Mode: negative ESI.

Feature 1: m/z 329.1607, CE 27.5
57.9756 6
59.0139 22 C2H3O2-
61.9884 14
71.0139 7 C3H3O2-
83.0139 63 C4H3O2-
106.0661 4
116.0507 45
116.9289 6
125.0971 4 C8H13O-
135.0451 4 C8H7O2-
139.0032 5
169.0535 16
171.1028 19 C9H15O3-
183.1395 5 C11H19O2-
193.1237 33 C12H17O2-
211.1339 100 C12H19O3-
212.0708 14
212.1371 4
237.1128 6
241.1344 7
255.1239 42 C13H19O5-
329.1615 55 C16H25O7- (precursor)
Result: Ion formula C16H25O7-; adduct and structure open. Confidence 0.99.

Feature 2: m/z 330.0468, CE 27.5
68.0141 5 C3H2NO-
68.9982 15 C3HO2-
94.0300 5 C5H4NO-
96.9931 10 C4HO3-
99.0088 7 C4H3O3-
110.0248 6 C5H4NO2-
112.0042 12 C4H2NO3-
124.0041 18
126.0198 9 C5H4NO3-
127.0038 5 C5H3O4-
138.0198 11 C6H4NO3-
140.0356 9 C6H6NO3-
159.0295 5 C6H7O5-
166.0147 4 C7H4NO4-
168.0303 22 C7H6NO4-
184.0252 10 C7H6NO5-
186.0410 17 C7H8NO5-
198.0407 7 C8H8NO5-
226.0367 7 C9H8NO6-
242.0305 6 C9H8NO7-
270.0256 27 C10H8NO8-
330.0468 100 C12H12NO10- (precursor)
Result: Precursor ion composition C12H12NO10-; no structure assigned.

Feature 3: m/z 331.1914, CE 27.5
54.0737 2
57.0345 24 C3H5O-
59.0137 3 C2H3O2-
69.9112 2
69.9768 5
79.0553 6 C6H7-
83.0502 9 C5H7O-
85.9931 2
86.9421 2
119.0869 4 C9H11-
121.0658 2 C8H9O-
137.0971 4 C9H13O-
145.1027 4 C11H13-
183.9050 2
185.1333 2 C14H17-
187.1116 2
203.1445 2 C14H19O-
251.1801 4
269.1917 4 C19H25O-
331.1915 100 C20H27O4- (precursor)
Result: C20H27O4-; most likely C20H28O4 as [M-H]-. No structure assigned. Confidence 0.98.

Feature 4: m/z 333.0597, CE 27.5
78.9591 98 O3P-
96.9697 20 H2O4P-
152.9960 81 C3H6O5P-
171.0064 9 C3H8O6P-
241.0120 38 C6H10O8P-
333.0593 100 C9H18O11P- (precursor)
Result: C9H18O11P-; most likely C9H19O11P as [M-H]-. No structure assigned. Confidence 0.99.
Structure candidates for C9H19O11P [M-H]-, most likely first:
Glycerylphosphoinositol, O=P(O)(OCC(O)CO)OC1C(O)C(O)C(O)C(O)C1O 0.49
O=P(O)(OCC(O)CO)OC1OC(CO)C(O)C(O)C1O 0.07
O=P(O)(OC(CO)CO)OC1C(O)C(O)C(O)C(O)C1O (in silico) 0.03
something else 0.41

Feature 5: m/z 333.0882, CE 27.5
116.0507 100 C8H6N-
117.0540 4
172.0405 36 C10H6NO2-
289.0983 23 C18H13N2O2-
333.0885 25 C19H13N2O4- (precursor)
Result: C19H13N2O4-; most likely C19H14N2O4 as [M-H]-. No structure assigned. Confidence 0.75.

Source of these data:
Organism listed for the study: Raphanus sativus
MS platform: Q Exactive
Project: Reference metabolome of Raphanus sativus, several tissues, redundant spectra removed
